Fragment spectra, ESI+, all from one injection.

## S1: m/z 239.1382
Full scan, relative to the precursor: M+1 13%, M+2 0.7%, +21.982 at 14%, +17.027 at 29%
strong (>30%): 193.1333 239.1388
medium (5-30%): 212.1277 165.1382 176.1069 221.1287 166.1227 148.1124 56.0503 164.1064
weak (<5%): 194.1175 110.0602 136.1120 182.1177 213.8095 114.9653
Composition C12H19N2O3+; not identified further. Likely class: Carboxylic acids and derivatives. RT = 941 s Energy setting: 35.
Annotated peaks: 239.1388: C12H19N2O3+ precursor | 221.1287: C12H17N2O2+ | 212.1277: C11H18NO3+ | 194.1175: C11H16NO2+ | 193.1333: C11H17N2O+ | 176.1069: C11H14NO+ | 166.1227: C10H16NO+ | 165.1382: C10H17N2+ | 164.1064: C10H14NO+ | 148.1124: C10H14N+ | 56.0503: C3H6N+
Structure candidates for C12H18N2O3 [M+H]+, most likely first: O=C(O)C1C2CNCC(C2)C2CCCC(=O)N21: 4% | 2-amino-6-(2-formyl-5-methylpyrrol-1-yl)hexanoic acid, Cc1ccc(C=O)n1CCCCC(N)C(=O)O (in silico): 4% | O=C(O)C1CC2(CN1)CC1(CCCC1)NC2=O: 3% | something else: 89%

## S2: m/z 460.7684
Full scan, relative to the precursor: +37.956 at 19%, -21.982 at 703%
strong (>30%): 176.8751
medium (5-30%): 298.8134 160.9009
No confident match or formula. RT = 1040 s Energy setting: 35.

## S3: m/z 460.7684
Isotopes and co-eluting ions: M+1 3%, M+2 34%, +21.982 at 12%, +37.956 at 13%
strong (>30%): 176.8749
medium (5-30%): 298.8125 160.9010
Unassigned. RT = 1017 s Energy setting: 35.

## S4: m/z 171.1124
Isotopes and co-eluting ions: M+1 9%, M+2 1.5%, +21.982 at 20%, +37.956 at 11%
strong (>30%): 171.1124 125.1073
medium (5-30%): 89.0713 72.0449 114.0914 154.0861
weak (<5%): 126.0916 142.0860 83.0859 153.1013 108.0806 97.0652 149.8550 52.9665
Composition C8H15N2O2+; not identified further. RT = 916 s Energy setting: 35.
Annotated peaks: 171.1124: C8H15N2O2+ precursor | 154.0861: C8H12NO2+ | 153.1013: C8H13N2O+ | 142.0860: C7H12NO2+ | 126.0916: C7H12NO+ | 125.1073: C7H13N2+ | 114.0914: C6H12NO+ | 108.0806: C7H10N+ | 89.0713: C3H9N2O+ | 83.0859: C6H11+ | 72.0449: C3H6NO+
Structure candidates for C8H14N2O2 [M+H]+, most likely first: 1,5-diazecane-2,6-dione, O=C1CCCCNC(=O)CCN1: 10% | something else: 90%

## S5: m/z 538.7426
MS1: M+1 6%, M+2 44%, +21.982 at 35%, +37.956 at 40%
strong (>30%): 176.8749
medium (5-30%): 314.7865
No annotation. RT = 1023 s Energy setting: 35.

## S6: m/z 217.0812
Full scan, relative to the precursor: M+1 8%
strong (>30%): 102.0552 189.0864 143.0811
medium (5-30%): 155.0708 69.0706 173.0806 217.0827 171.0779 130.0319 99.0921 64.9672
Likely formula C8H12N2O5 ([M+H]+, ion C8H13N2O5+). Likely class: Carboxylic acids and derivatives. RT = 944 s Energy setting: 35.
Annotated peaks: 217.0827: C8H13N2O5+ precursor | 189.0864: C7H13N2O4+ | 143.0811: C6H11N2O2+ | 102.0552: C4H8NO2+ | 99.0921: C5H11N2+ | 69.0706: C5H9+
Structure candidates, most likely first: 2-[4-(carboxymethyl)-3-oxopiperazin-1-yl]acetic acid, O=C(O)CN1CCN(CC(=O)O)C(=O)C1 as [M+H]+: 19% | Ethylenediaminetriacetic acid, O=C(O)CNCCN(CC(=O)O)CC(=O)O as [M+H-H2O]+: 13% | CC(C(=O)O)N1CC(C(=O)O)NCC1=O as [M+H]+ (in silico): 3% | something else: 65%

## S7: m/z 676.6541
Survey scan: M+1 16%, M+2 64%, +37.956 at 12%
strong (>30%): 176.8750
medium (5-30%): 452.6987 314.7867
No confident match or formula. RT = 1029 s Energy setting: 35.

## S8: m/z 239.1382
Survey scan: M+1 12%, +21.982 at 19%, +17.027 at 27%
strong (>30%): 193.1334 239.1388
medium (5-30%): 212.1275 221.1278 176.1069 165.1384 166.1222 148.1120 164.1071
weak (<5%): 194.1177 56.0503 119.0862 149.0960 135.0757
Composition C12H19N2O3+; not identified further. Likely class: Carboxylic acids and derivatives. RT = 919 s Energy setting: 35.
Annotated peaks: 239.1388: C12H19N2O3+ precursor | 221.1278: C12H17N2O2+ | 212.1275: C11H18NO3+ | 194.1177: C11H16NO2+ | 193.1334: C11H17N2O+ | 176.1069: C11H14NO+ | 166.1222: C10H16NO+ | 165.1384: C10H17N2+ | 164.1071: C10H14NO+ | 148.1120: C10H14N+
Structure candidates for C12H18N2O3 [M+H]+, most likely first: O=C(O)C1C2CNCC(C2)C2CCCC(=O)N21: 4% | 2-amino-6-(2-formyl-5-methylpyrrol-1-yl)hexanoic acid, Cc1ccc(C=O)n1CCCCC(N)C(=O)O (in silico): 4% | O=C(O)C1CC2(CN1)CC1(CCCC1)NC2=O: 3% | something else: 89%

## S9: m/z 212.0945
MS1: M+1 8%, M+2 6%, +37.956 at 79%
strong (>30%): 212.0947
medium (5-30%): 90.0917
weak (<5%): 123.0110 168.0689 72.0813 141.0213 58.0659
Composition C7H18NO4S+; not identified further. Likely class: Organic sulfonic acids and derivatives. RT = 1033 s Energy setting: 35.
Annotated peaks: 212.0947: C7H18NO4S+ precursor | 168.0689: C5H14NO3S+ | 141.0213: C3H9O4S+ | 123.0110: C3H7O3S+ | 90.0917: C4H12NO+ | 72.0813: C4H10N+ | 58.0659: C3H8N+

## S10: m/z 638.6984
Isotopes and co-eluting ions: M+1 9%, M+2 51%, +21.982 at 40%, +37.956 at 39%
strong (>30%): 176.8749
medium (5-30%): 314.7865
Unknown. RT = 1023 s Energy setting: 35.

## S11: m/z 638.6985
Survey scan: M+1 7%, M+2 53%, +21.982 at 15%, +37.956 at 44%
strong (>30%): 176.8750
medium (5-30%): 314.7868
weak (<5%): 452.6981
Unassigned. RT = 1046 s Energy setting: 35.

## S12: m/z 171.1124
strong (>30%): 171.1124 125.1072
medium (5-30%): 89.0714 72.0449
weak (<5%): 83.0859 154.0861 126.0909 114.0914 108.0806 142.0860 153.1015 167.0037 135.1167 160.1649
Composition C8H15N2O2+; not identified further. RT = 1050 s Energy setting: 35.
Annotated peaks: 171.1124: C8H15N2O2+ precursor | 154.0861: C8H12NO2+ | 153.1015: C8H13N2O+ | 142.0860: C7H12NO2+ | 126.0909: C7H12NO+ | 125.1072: C7H13N2+ | 114.0914: C6H12NO+ | 108.0806: C7H10N+ | 89.0714: C3H9N2O+ | 83.0859: C6H11+ | 72.0449: C3H6NO+
Structure candidates for C8H14N2O2 [M+H]+, most likely first: 1,5-diazecane-2,6-dione, O=C1CCCCNC(=O)CCN1: 10% | something else: 90%

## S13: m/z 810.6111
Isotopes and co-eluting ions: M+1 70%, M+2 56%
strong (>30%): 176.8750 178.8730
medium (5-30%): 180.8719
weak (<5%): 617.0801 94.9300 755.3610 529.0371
No confident match or formula. RT = 1023 s Energy setting: 35.

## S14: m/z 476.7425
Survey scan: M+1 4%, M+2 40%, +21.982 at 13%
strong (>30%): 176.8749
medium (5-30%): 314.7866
Not annotated. RT = 1020 s Energy setting: 35.

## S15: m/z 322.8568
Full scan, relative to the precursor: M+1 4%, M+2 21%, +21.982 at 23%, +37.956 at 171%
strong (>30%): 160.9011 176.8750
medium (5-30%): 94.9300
Unknown. RT = 1029 s Energy setting: 35.

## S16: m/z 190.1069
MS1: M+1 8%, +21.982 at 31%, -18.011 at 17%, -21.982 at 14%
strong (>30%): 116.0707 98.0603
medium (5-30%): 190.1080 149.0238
Composition C8H16NO4+; not identified further. Likely class: Carboxylic acids and derivatives. RT = 923 s Energy setting: 35.
Annotated peaks: 190.1080: C8H16NO4+ precursor | 116.0707: C5H10NO2+ | 98.0603: C5H8NO+

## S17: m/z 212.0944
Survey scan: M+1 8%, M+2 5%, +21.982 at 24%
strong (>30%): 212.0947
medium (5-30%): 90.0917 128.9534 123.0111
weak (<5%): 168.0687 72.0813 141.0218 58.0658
Composition C7H18NO4S+; not identified further. Likely class: Organic sulfonic acids and derivatives. RT = 989 s Energy setting: 35.
Annotated peaks: 212.0947: C7H18NO4S+ precursor | 168.0687: C5H14NO3S+ | 141.0218: C3H9O4S+ | 123.0111: C3H7O3S+ | 90.0917: C4H12NO+ | 72.0813: C4H10N+ | 58.0658: C3H8N+
Structure candidates for C7H17NO4S [M+H]+, most likely first: C[N+](C)(CCO)CCCS(=O)(=O)[O-]: 30% | something else: 70%

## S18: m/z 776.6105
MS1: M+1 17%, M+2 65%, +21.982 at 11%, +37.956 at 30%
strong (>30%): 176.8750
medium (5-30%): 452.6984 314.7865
Not annotated. RT = 1036 s Energy setting: 35.

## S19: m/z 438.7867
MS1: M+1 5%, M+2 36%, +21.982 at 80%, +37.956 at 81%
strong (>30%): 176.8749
Unknown. RT = 1020 s Energy setting: 35.

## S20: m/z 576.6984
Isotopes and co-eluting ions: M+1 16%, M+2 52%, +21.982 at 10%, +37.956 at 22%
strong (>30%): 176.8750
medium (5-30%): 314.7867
No confident match or formula. RT = 1033 s Energy setting: 35.

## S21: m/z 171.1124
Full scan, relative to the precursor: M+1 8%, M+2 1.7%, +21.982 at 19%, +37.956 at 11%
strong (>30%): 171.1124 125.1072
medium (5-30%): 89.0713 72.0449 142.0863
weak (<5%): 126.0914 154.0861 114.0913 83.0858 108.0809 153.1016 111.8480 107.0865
Composition C8H15N2O2+; not identified further. RT = 940 s Energy setting: 35.
Annotated peaks: 171.1124: C8H15N2O2+ precursor | 154.0861: C8H12NO2+ | 142.0863: C7H12NO2+ | 126.0914: C7H12NO+ | 125.1072: C7H13N2+ | 114.0913: C6H12NO+ | 89.0713: C3H9N2O+ | 83.0858: C6H11+ | 72.0449: C3H6NO+
Structure candidates for C8H14N2O2 [M+H]+, most likely first: 1,5-diazecane-2,6-dione, O=C1CCCCNC(=O)CCN1: 10% | something else: 90%

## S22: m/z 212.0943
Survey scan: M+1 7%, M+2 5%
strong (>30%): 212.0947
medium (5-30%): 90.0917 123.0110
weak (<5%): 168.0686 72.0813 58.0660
Composition C7H18NO4S+; not identified further. Likely class: Organic sulfonic acids and derivatives. RT = 965 s Energy setting: 35.
Annotated peaks: 212.0947: C7H18NO4S+ precursor | 168.0686: C5H14NO3S+ | 123.0110: C3H7O3S+ | 90.0917: C4H12NO+ | 72.0813: C4H10N+ | 58.0660: C3H8N+

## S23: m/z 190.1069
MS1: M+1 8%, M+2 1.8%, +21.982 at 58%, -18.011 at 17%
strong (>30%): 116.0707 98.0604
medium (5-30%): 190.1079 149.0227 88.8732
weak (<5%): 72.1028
Composition C8H16NO4+; not identified further. Likely class: Carboxylic acids and derivatives. RT = 951 s Energy setting: 35.
Annotated peaks: 190.1079: C8H16NO4+ precursor | 116.0707: C5H10NO2+ | 98.0604: C5H8NO+

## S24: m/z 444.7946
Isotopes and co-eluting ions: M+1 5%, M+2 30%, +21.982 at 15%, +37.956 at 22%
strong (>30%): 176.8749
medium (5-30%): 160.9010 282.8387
No annotation. RT = 1014 s Energy setting: 35.

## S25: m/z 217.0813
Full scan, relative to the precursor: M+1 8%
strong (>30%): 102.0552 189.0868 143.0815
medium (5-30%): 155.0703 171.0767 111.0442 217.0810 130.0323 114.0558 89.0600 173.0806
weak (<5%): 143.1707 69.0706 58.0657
Likely formula C8H12N2O5 ([M+H]+, ion C8H13N2O5+). Likely class: Carboxylic acids and derivatives. RT = 919 s Energy setting: 35.
Annotated peaks: 217.0810: C8H13N2O5+ precursor | 189.0868: C7H13N2O4+ | 171.0767: C7H11N2O3+ | 143.0815: C6H11N2O2+ | 114.0558: C5H8NO2+ | 111.0442: C6H7O2+ | 102.0552: C4H8NO2+ | 89.0600: C4H9O2+ | 69.0706: C5H9+ | 58.0657: C3H8N+
Structure candidates, most likely first: 2-[4-(carboxymethyl)-3-oxopiperazin-1-yl]acetic acid, O=C(O)CN1CCN(CC(=O)O)C(=O)C1 as [M+H]+: 19% | Ethylenediaminetriacetic acid, O=C(O)CNCCN(CC(=O)O)CC(=O)O as [M+H-H2O]+: 13% | CC(C(=O)O)N1CC(C(=O)O)NCC1=O as [M+H]+ (in silico): 3% | something else: 65%

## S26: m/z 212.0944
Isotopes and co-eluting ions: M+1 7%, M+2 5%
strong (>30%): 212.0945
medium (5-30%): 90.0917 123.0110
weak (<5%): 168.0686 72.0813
Composition C7H18NO4S+; not identified further. Likely class: Organic sulfonic acids and derivatives. RT = 912 s Energy setting: 35.
Annotated peaks: 212.0945: C7H18NO4S+ precursor | 168.0686: C5H14NO3S+ | 123.0110: C3H7O3S+ | 90.0917: C4H12NO+ | 72.0813: C4H10N+
Structure candidates for C7H17NO4S [M+H]+, most likely first: C[N+](C)(CCO)CCCS(=O)(=O)[O-]: 30% | something else: 70%

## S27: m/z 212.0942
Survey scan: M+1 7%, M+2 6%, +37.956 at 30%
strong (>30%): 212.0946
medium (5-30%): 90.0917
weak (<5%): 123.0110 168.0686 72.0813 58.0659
Composition C7H18NO4S+; not identified further. Likely class: Organic sulfonic acids and derivatives. RT = 1057 s Energy setting: 35.
Annotated peaks: 212.0946: C7H18NO4S+ precursor | 168.0686: C5H14NO3S+ | 123.0110: C3H7O3S+ | 90.0917: C4H12NO+ | 72.0813: C4H10N+ | 58.0659: C3H8N+

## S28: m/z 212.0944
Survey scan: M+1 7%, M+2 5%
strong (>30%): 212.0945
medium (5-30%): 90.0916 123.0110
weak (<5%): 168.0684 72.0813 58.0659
Composition C7H18NO4S+; not identified further. Likely class: Organic sulfonic acids and derivatives. RT = 937 s Energy setting: 35.
Annotated peaks: 212.0945: C7H18NO4S+ precursor | 168.0684: C5H14NO3S+ | 123.0110: C3H7O3S+ | 90.0916: C4H12NO+ | 72.0813: C4H10N+ | 58.0659: C3H8N+

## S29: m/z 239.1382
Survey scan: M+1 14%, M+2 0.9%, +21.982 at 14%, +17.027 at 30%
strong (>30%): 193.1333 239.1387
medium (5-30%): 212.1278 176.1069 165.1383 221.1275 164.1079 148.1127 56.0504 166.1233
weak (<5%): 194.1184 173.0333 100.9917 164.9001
Composition C12H19N2O3+; not identified further. Likely class: Carboxylic acids and derivatives. RT = 969 s Energy setting: 35.
Annotated peaks: 239.1387: C12H19N2O3+ precursor | 221.1275: C12H17N2O2+ | 212.1278: C11H18NO3+ | 194.1184: C11H16NO2+ | 193.1333: C11H17N2O+ | 176.1069: C11H14NO+ | 166.1233: C10H16NO+ | 165.1383: C10H17N2+ | 164.1079: C10H14NO+ | 148.1127: C10H14N+ | 56.0504: C3H6N+
Structure candidates for C12H18N2O3 [M+H]+, most likely first: O=C(O)C1C2CNCC(C2)C2CCCC(=O)N21: 4% | 2-amino-6-(2-formyl-5-methylpyrrol-1-yl)hexanoic acid, Cc1ccc(C=O)n1CCCCC(N)C(=O)O (in silico): 4% | O=C(O)C1CC2(CN1)CC1(CCCC1)NC2=O: 3% | something else: 89%

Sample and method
Organism: Mus musculus
Acquired on: Thermo Q Exactive Orbitrap
Study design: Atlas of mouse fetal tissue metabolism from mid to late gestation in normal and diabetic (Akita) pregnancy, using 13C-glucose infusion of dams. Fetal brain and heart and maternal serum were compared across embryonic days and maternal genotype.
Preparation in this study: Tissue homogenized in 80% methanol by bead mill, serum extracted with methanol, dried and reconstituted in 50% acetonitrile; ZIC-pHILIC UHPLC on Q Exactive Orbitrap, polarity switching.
This injection: time: embryonic day 10; treatment: 13C-glucose infusion of dam for 3 hours; health: normal pregnancy (euglycemic); material: maternal serum; genotype: wild type dam
Dataset: Atlas of fetal metabolism during mid-to-late gestation and diabetic pregnancy!
Repository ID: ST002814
